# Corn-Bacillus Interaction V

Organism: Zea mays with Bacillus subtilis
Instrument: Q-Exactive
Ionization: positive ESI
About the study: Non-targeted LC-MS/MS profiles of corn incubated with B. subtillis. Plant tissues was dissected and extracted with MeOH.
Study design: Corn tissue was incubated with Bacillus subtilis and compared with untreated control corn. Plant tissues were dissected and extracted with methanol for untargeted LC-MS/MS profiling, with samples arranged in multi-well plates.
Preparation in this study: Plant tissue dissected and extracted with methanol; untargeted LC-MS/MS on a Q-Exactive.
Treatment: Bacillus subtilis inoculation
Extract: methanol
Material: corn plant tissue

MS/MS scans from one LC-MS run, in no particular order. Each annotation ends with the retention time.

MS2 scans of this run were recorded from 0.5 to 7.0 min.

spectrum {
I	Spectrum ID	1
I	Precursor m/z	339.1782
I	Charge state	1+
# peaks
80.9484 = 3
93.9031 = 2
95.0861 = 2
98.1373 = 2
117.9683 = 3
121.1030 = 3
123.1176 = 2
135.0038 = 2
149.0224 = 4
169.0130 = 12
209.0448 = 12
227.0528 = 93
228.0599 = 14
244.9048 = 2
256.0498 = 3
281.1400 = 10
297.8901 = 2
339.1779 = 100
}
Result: C16H28NaO6+; most likely C16H28O6 as [M+Na]+. No structure assigned. (p = 0.92). Elutes at 4.9 min.

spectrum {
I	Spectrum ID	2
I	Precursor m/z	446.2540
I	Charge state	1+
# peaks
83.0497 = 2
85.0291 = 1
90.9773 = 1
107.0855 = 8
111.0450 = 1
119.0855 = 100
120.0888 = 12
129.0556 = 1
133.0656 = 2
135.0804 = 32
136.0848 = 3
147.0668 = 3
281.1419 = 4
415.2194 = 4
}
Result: C25H36NO6+; most likely C25H32O6 as [M+NH4]+. No structure assigned. (p = 0.90). Elutes at 4.8 min.
Structure candidates for C25H32O6 [M+NH4]+, most likely first: 13% Cc1ccc(C2OC(C(O)CO)C3OC(c4ccc(C)c(C)c4)OC(C)C3O2)cc1C | 9% Cc1ccc(C2OC3COC(c4ccc(C(C)C)cc4)OC3C(C(O)CO)O2)cc1C | 5% Cc1ccc(C2OCC3OC(c4ccc(C(C)C)cc4)OC(C(O)CO)C3O2)cc1C | 73% none of these

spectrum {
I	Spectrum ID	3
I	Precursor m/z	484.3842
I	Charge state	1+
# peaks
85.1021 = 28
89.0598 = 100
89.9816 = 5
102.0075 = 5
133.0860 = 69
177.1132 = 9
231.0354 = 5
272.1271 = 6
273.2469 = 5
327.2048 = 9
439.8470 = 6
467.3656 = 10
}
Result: C24H54NO8+; most likely C24H50O8 as [M+NH4]+. No structure assigned. (p = 0.97). Elutes at 5.2 min.
Structure candidates for C24H50O8 [M+NH4]+, most likely first: 49% CCCCCCCCCCOCCOCCOCCOCCOCCOCCOCCO | 4% CC(C)CCCCCCCOCCOCCOCCOCCOCCOCCOCCO | 47% none of these

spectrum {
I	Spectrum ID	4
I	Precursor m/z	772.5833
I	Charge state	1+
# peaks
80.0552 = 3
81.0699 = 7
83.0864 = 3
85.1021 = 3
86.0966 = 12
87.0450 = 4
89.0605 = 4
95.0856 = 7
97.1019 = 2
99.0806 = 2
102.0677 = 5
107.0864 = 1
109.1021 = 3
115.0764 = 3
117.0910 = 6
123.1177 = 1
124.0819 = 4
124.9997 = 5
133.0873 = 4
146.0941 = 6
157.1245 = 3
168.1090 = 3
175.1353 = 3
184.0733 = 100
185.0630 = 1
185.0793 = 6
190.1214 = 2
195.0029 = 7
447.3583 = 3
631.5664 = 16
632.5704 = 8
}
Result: The ion is C43H83NO8P+. (p = 0.98). Elutes at 5.5 min.

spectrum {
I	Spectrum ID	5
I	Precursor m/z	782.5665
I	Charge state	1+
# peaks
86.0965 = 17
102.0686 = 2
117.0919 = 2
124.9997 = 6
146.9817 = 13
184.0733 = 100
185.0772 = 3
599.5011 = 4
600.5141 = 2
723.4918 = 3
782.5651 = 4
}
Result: Fragments: 146.9817 C2H5NaO4P+, 86.0965 C5H12N+. The ion is C42H82NNaO8P+. (p = 0.95). Elutes at 5.4 min.

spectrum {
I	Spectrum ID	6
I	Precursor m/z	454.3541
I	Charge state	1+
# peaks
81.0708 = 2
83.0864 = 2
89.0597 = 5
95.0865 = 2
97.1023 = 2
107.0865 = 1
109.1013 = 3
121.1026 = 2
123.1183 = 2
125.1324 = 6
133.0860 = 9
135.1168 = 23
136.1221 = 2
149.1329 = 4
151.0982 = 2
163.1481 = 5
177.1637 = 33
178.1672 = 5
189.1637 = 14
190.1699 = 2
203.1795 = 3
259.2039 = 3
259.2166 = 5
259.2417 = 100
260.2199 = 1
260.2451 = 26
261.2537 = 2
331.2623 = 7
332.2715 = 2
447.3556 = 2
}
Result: C26H48NO5+; most likely C26H44O5 as [M+NH4]+. No structure assigned. Likely class: Prenol lipids. (p = 0.95). Elutes at 5.7 min.
Structure candidates for C26H44O5 [M+NH4]+, most likely first: 12% CC(C)C1=CC2CCC3C(C)(C(=O)OCCOCCOCCO)CCCC3(C)C2CC1 (in silico) | 88% none of these

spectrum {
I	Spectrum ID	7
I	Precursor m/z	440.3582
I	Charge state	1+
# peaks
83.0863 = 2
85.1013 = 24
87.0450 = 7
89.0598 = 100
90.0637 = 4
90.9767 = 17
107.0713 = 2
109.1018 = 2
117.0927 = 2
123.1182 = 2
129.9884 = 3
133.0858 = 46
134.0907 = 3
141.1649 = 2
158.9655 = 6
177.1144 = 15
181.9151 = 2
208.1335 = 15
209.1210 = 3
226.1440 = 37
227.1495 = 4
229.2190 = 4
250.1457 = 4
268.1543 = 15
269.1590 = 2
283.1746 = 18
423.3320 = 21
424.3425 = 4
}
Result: The ion is C22H50NO7+. (p = 0.98). Elutes at 5.2 min.

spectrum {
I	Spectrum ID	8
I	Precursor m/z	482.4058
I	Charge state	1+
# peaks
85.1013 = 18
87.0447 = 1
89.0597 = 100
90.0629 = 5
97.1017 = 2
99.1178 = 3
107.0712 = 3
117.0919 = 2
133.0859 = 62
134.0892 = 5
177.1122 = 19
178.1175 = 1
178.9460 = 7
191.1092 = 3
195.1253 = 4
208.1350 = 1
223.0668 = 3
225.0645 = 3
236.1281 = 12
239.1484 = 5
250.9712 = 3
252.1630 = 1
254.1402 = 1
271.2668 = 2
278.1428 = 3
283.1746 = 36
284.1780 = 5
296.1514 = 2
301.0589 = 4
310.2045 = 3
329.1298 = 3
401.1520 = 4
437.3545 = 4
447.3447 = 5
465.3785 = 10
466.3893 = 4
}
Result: C25H56NO7+; most likely C25H52O7 as [M+NH4]+. No structure assigned. Likely class: Organooxygen compounds. (p = 0.98). Elutes at 5.5 min.
Structure candidates for C25H52O7 [M+NH4]+, most likely first: 30% CCCCCCCCCCCCCOCCOCCOCCOCCOCCOCCO | 12% CC(C)CCCCCCCCCCOCCOCCOCCOCCOCCOCCO | 58% none of these

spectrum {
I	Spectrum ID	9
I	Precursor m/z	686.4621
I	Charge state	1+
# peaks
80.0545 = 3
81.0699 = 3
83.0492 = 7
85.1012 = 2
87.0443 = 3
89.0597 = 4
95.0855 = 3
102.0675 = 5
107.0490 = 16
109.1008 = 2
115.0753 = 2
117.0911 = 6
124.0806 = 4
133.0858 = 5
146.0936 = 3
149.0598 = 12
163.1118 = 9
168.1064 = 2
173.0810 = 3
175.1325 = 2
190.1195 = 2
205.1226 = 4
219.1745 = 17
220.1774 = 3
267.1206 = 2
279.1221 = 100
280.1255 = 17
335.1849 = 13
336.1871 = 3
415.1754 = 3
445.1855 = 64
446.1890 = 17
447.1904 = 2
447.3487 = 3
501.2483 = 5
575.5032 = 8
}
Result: C40H64NO8+; most likely C40H60O8 as [M+NH4]+. No structure assigned. Likely class: Benzene and substituted derivatives. (p = 0.93). Elutes at 5.8 min.
Structure candidates for C40H60O8 [M+NH4]+, most likely first: 19% CC(C)(C)c1cc(CCC(=O)OCC2(COC(=O)CCc3cc(C(C)(C)C)c(O)c(C(C)(C)C)c3)COCOC2)cc(C(C)(C)C)c1O (in silico) | 5% CC(COC=O)(COC(=O)CCc1cc(C(C)(C)C)c(O)c(C(C)(C)C)c1)COC(=O)CCc1cc(C(C)(C)C)c(O)c(C(C)(C)C)c1 | 76% none of these

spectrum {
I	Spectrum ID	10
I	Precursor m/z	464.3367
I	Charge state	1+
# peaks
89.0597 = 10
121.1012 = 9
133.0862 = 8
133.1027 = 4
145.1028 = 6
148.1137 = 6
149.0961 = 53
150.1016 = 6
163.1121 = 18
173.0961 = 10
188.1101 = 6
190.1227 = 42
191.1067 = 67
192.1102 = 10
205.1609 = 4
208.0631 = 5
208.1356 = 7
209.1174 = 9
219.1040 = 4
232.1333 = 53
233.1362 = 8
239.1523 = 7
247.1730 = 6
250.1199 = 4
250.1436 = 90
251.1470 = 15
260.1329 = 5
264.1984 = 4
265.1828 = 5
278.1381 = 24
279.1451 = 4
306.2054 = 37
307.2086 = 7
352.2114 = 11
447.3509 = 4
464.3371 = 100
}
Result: Fragments: 250.1436 C14H20NO3+, 191.1067 C12H15O2+. The ion is C27H46NO5+. (p = 0.92). Elutes at 5.8 min.

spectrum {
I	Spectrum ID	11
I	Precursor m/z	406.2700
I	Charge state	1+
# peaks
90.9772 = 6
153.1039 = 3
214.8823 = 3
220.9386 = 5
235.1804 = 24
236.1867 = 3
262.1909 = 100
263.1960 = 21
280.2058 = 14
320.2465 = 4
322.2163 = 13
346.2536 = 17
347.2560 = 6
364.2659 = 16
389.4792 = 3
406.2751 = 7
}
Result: Main product ions: 280.2058 C20H26N+, 262.1909 C15H24N3O+, 235.1804 C14H23N2O+. The ion is C22H36N3O4+. (p = 0.99). Elutes at 4.9 min.

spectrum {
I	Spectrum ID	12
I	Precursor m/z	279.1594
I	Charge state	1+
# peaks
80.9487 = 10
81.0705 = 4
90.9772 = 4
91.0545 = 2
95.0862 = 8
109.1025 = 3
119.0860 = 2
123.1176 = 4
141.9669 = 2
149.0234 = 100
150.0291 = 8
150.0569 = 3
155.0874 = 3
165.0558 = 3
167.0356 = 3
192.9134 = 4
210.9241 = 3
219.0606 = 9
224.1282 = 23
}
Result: Fragments: 149.0234 C8H5O3+, 95.0862 C7H11+. C16H23O4+; most likely C16H22O4 as [M+H]+. No structure assigned. (p = 0.92). Elutes at 5.1 min.
Structure candidates for C16H22O4 [M+H]+, most likely first: 28% Octyl hydrogen phthalate, CCCCCCCCOC(=O)c1ccccc1C(=O)O | 7% Dibutyl phthalate, CCCCOC(=O)c1ccccc1C(=O)OCCCC | 5% Diisobutyl phthalate, CC(C)COC(=O)c1ccccc1C(=O)OCC(C)C | 60% none of these
